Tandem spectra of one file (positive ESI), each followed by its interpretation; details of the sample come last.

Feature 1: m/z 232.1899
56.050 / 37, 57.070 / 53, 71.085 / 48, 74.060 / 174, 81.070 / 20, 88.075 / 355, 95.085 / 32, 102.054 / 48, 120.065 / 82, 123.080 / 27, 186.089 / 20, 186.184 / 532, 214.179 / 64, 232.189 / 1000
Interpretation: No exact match. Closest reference: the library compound, CCCCCCCCNC(CO)C(=O)O ([M+H]+ 218.1751), shifted by +14.0157 (+CH2). (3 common, 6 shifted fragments) Ion C12H26NO3+, neutral C12H25NO3. The link is tentative. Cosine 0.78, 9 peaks. RT 366 s.
Fragment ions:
- m/z 232.189 C12H26NO3+ (precursor)
- m/z 214.179 C12H24NO2+
- m/z 186.184 C11H24NO+
- m/z 120.065 C4H10NO3+
- m/z 102.054 C4H8NO2+
- m/z 88.075 C4H10NO+
- m/z 74.060 C3H8NO+
- m/z 71.085 C5H11+
- m/z 57.070 C4H9+
- m/z 56.050 C3H6N+

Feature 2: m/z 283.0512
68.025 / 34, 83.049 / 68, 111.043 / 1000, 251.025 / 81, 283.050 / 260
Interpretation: No confident match or formula. RT 131 s.

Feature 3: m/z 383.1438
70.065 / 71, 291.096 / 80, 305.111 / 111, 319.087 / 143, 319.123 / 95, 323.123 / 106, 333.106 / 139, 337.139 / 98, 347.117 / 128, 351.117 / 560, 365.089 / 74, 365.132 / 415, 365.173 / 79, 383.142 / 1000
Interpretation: Likely formula C17H22N2O8 ([M+H]+, ion C17H23N2O8+). (p = 0.87). RT 218 s.
Fragment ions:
- m/z 383.142 C17H23N2O8+ (precursor)
- m/z 365.132 C17H21N2O7+
- m/z 351.117 C16H19N2O7+
- m/z 337.139 C16H21N2O6+
- m/z 333.106 C16H17N2O6+
- m/z 323.123 C15H19N2O6+
- m/z 319.123 C13H21NO8+•
- m/z 305.111 C15H17N2O5+
- m/z 291.096 C14H15N2O5+
- m/z 70.065 C4H8N+

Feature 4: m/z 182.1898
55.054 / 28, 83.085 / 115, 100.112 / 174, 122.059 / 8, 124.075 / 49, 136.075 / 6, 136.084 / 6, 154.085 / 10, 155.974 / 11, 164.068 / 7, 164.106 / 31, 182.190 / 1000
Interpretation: Composition C12H24N+; not identified further. (p = 1.00). RT 315 s.
Fragment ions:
- m/z 182.190 C12H24N+ (precursor)
- m/z 100.112 C6H14N+
- m/z 83.085 C6H11+
- m/z 55.054 C4H7+

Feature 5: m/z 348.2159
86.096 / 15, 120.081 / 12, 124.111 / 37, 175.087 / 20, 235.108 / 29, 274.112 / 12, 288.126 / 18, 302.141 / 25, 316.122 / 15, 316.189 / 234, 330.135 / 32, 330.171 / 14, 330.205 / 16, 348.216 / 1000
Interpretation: Composition C20H30NO4+; not identified further. (p = 0.99). RT 329 s.
Fragment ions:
- m/z 348.216 C20H30NO4+ (precursor)
- m/z 330.205 C20H28NO3+
- m/z 316.189 C19H26NO3+
- m/z 124.111 C8H14N+
- m/z 120.081 C8H10N+
- m/z 86.096 C5H12N+

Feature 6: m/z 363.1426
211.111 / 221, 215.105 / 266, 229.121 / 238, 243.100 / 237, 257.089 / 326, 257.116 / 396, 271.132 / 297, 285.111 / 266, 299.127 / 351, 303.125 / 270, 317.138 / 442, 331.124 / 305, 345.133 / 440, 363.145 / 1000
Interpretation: Composition C19H23O7+; not identified further. Possibly formed in the source. (p = 1.00). RT 342 s.
Fragment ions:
- m/z 363.145 C19H23O7+ (precursor)
- m/z 345.133 C19H21O6+
- m/z 317.138 C18H21O5+
- m/z 299.127 C18H19O4+
- m/z 285.111 C17H17O4+
- m/z 271.132 C17H19O3+
- m/z 257.116 C16H17O3+
- m/z 243.100 C15H15O3+
- m/z 229.121 C15H17O2+
- m/z 215.105 C14H15O2+
- m/z 211.111 C15H15O+

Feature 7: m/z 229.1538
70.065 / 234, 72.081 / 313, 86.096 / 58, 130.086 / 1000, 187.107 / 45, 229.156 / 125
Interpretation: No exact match. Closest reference: Valylproline, CC(C)C(N)C(=O)N1CCCC1C(=O)O ([M+H]+ 215.1390), shifted by +14.0157 (+CH2). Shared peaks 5, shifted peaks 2. Formula C11H20N2O3, [M+H]+. Probably one more CH2 (methylated form or homolog); the site is not known. The formula is firmer than the structure. RT 212 s.
Fragment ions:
- m/z 229.156 C11H21N2O3+ (precursor)
- m/z 130.086 C6H12NO2+
- m/z 86.096 C5H12N+
- m/z 72.081 C4H10N+
- m/z 70.065 C4H8N+

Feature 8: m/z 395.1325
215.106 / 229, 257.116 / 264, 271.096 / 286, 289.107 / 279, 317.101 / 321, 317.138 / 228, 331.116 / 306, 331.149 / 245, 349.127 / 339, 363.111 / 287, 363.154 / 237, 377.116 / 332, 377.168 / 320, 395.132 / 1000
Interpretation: Composition C19H23O9+; not identified further. (p = 0.93). RT 333 s.
Fragment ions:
- m/z 395.132 C19H23O9+ (precursor)
- m/z 349.127 C18H21O7+
- m/z 331.116 C18H19O6+
- m/z 317.138 C18H21O5+
- m/z 317.101 C17H17O6+
- m/z 289.107 C16H17O5+
- m/z 271.096 C16H15O4+
- m/z 257.116 C16H17O3+
- m/z 215.106 C14H15O2+

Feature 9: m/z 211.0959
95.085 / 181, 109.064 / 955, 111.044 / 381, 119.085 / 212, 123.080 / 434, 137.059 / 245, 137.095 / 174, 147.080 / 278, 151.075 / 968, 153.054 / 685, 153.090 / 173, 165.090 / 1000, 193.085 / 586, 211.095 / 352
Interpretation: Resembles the [M+H-H2O]+ spectrum of artemisinin (CC1CCC2C(C)C(=O)OC3OC4(C)CCC1C32OO4, m/z 265.1434); the precursor differs by -C4H6. (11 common, 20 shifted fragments) That gives C11H15O4+. Treat the relationship as a lead only. RT 280 s.
Fragment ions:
- m/z 211.095 C11H15O4+ (precursor)
- m/z 193.085 C11H13O3+
- m/z 165.090 C10H13O2+
- m/z 153.054 C8H9O3+
- m/z 151.075 C9H11O2+
- m/z 147.080 C10H11O+
- m/z 137.095 C9H13O+
- m/z 137.059 C8H9O2+
- m/z 123.080 C8H11O+
- m/z 119.085 C9H11+
- m/z 111.044 C6H7O2+
- m/z 109.064 C7H9O+
- m/z 95.085 C7H11+

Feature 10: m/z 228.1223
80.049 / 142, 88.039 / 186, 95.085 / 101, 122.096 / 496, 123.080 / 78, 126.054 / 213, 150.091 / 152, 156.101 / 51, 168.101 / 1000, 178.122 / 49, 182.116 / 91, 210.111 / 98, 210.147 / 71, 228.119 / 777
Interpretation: No confident match or formula. RT 194 s.

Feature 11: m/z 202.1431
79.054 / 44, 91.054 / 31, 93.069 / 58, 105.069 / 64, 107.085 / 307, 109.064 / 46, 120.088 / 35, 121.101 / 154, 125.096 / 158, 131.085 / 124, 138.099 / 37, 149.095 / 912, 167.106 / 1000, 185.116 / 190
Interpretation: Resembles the [M+NH4]+ spectrum of a known compound (CC(C)(O)C1CC=C(CCO)C(O)C1, m/z 218.1751); the precursor differs by -CH4. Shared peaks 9, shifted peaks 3. Likely C10H16O3, observed as [M+NH4]+. The formula is firmer than the structure. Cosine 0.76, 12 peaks. RT 345 s.
Fragment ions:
- m/z 167.106 C10H15O2+
- m/z 149.095 C10H13O+
- m/z 131.085 C10H11+
- m/z 125.096 C8H13O+
- m/z 121.101 C9H13+
- m/z 109.064 C7H9O+
- m/z 107.085 C8H11+
- m/z 105.069 C8H9+
- m/z 93.069 C7H9+
- m/z 91.054 C7H7+
- m/z 79.054 C6H7+

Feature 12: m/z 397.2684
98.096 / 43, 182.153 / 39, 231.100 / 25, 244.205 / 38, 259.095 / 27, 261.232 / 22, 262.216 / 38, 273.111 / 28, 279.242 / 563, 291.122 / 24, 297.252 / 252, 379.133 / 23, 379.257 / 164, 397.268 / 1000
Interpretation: Best ion formula, uncertain: C21H37N2O5+. (p = 0.57). RT 385 s.
Fragment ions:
- m/z 397.268 C21H37N2O5+ (precursor)
- m/z 379.257 C21H35N2O4+
- m/z 297.252 C17H33N2O2+
- m/z 279.242 C17H31N2O+
- m/z 262.216 C17H28NO+
- m/z 244.205 C17H26N+
- m/z 182.153 C11H20NO+
- m/z 98.096 C6H12N+

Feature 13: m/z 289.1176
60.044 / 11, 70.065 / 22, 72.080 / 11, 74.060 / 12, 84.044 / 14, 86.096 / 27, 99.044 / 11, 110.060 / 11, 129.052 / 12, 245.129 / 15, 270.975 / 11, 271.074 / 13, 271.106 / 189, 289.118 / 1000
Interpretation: Best ion formula, uncertain: C15H17N2O4+. (p = 0.86). RT 164 s.
Fragment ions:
- m/z 289.118 C15H17N2O4+ (precursor)
- m/z 271.106 C15H15N2O3+
- m/z 245.129 C14H17N2O2+
- m/z 110.060 C6H8NO+
- m/z 99.044 C5H7O2+
- m/z 86.096 C5H12N+
- m/z 84.044 C4H6NO+
- m/z 74.060 C3H8NO+
- m/z 72.080 C4H10N+
- m/z 70.065 C4H8N+
- m/z 60.044 C2H6NO+

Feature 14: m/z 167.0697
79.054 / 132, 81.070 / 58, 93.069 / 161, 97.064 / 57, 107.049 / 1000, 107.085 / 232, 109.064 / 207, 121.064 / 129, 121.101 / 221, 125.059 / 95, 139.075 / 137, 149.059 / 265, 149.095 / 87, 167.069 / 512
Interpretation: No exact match. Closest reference: 3,4-dihydroxyphenylglycol, OCC(O)c1ccc(O)c(O)c1 ([M+H-H2O]+ 153.0546), shifted by +14.0157 (+CH2). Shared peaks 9, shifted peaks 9. Ion formula C9H11O3+. The scaffold is a hypothesis. RT 283 s.
Fragment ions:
- m/z 167.069 C9H11O3+ (precursor)
- m/z 149.059 C9H9O2+
- m/z 139.075 C8H11O2+
- m/z 125.059 C7H9O2+
- m/z 121.064 C8H9O+
- m/z 109.064 C7H9O+
- m/z 107.049 C7H7O+
- m/z 97.064 C6H9O+
- m/z 93.069 C7H9+
- m/z 81.070 C6H9+
- m/z 79.054 C6H7+

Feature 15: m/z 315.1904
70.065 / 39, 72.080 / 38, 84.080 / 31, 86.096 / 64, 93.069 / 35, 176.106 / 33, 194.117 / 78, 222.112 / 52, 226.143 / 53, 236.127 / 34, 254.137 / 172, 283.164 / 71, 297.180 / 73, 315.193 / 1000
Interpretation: Best formula C15H26N2O5 as [M+H]+; not identified further. RT 232 s.
Fragment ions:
- m/z 315.193 C15H27N2O5+ (precursor)
- m/z 297.180 C15H25N2O4+
- m/z 283.164 C14H23N2O4+
- m/z 254.137 C13H20NO4+
- m/z 236.127 C13H18NO3+
- m/z 226.143 C12H20NO3+
- m/z 222.112 C12H16NO3+
- m/z 194.117 C11H16NO2+
- m/z 93.069 C7H9+
- m/z 86.096 C5H12N+
- m/z 84.080 C5H10N+
- m/z 72.080 C4H10N+
- m/z 70.065 C4H8N+

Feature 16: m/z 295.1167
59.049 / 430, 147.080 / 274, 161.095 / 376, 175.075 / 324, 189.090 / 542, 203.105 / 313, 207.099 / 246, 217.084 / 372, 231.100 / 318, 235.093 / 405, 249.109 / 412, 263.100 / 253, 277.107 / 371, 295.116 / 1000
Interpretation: Composition C15H19O6+; not identified further. (p = 1.00). RT 321 s.
Fragment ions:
- m/z 295.116 C15H19O6+ (precursor)
- m/z 277.107 C15H17O5+
- m/z 231.100 C14H15O3+
- m/z 217.084 C13H13O3+
- m/z 203.105 C13H15O2+
- m/z 189.090 C12H13O2+
- m/z 175.075 C11H11O2+
- m/z 161.095 C11H13O+
- m/z 147.080 C10H11O+
- m/z 59.049 C3H7O+

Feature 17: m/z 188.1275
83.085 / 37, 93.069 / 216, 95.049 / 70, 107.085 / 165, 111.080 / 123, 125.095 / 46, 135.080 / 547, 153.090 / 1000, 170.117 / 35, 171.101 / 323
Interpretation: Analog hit: gamma-Octanolactone | CCCCC1CCC(=O)O1 | [M+NH4]+ | delta +27.9949 | +CO. (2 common, 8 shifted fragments) Likely C9H14O3, observed as [M+NH4]+. The link is tentative. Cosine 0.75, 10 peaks. RT 284 s.
Fragment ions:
- m/z 171.101 C9H15O3+
- m/z 153.090 C9H13O2+
- m/z 135.080 C9H11O+
- m/z 125.095 C8H13O+
- m/z 111.080 C7H11O+
- m/z 107.085 C8H11+
- m/z 95.049 C6H7O+
- m/z 83.085 C6H11+

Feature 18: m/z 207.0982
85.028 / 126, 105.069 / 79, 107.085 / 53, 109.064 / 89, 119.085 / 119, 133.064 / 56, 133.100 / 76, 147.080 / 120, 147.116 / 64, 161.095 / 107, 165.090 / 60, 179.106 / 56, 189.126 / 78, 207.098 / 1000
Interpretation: Likely formula C10H16O3 ([M+Na]+, ion C10H16NaO3+). (p = 0.95). RT 345 s.
Fragment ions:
- m/z 207.098 C10H16NaO3+ (precursor)
- m/z 165.090 C10H13O2+
- m/z 147.080 C10H11O+
- m/z 133.100 C10H13+
- m/z 133.064 C9H9O+
- m/z 119.085 C9H11+
- m/z 109.064 C7H9O+
- m/z 107.085 C8H11+
- m/z 105.069 C8H9+
- m/z 85.028 C4H5O2+

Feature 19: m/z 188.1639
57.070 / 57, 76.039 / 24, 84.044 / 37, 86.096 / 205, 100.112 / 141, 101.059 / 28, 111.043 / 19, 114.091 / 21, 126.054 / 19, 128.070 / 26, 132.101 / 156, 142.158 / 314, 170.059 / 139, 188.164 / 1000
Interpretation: Likely formula C10H21NO2 ([M+H]+, ion C10H22NO2+). Likely class: Carboxylic acids and derivatives. (p = 0.99). RT 251 s.
Fragment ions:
- m/z 188.164 C10H22NO2+ (precursor)
- m/z 142.158 C9H20N+
- m/z 132.101 C6H14NO2+
- m/z 114.091 C6H12NO+
- m/z 101.059 C5H9O2+
- m/z 100.112 C6H14N+
- m/z 86.096 C5H12N+
- m/z 84.044 C4H6NO+
- m/z 76.039 C2H6NO2+
- m/z 57.070 C4H9+
Chance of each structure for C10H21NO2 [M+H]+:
- 2-(dibutylamino)acetic acid, CCCCN(CCCC)CC(=O)O: 0.32
- other: 0.68

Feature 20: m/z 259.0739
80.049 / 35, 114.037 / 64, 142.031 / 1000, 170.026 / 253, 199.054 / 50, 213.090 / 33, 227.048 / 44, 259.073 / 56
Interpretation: Likely formula C10H14N2O4S ([M+H]+, ion C10H15N2O4S+). Likely class: Carboxylic acids and derivatives. (p = 0.95). RT 261 s.
Fragment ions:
- m/z 259.073 C10H15N2O4S+ (precursor)
- m/z 227.048 C9H11N2O3S+
- m/z 199.054 C8H11N2O2S+
- m/z 170.026 C7H8NO2S+
- m/z 142.031 C6H8NOS+
- m/z 114.037 C5H8NS+

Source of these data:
Source given for the study: environmental samples
Method: laboratory 16
Material: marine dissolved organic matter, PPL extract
Extract: PPL solid-phase extraction
Data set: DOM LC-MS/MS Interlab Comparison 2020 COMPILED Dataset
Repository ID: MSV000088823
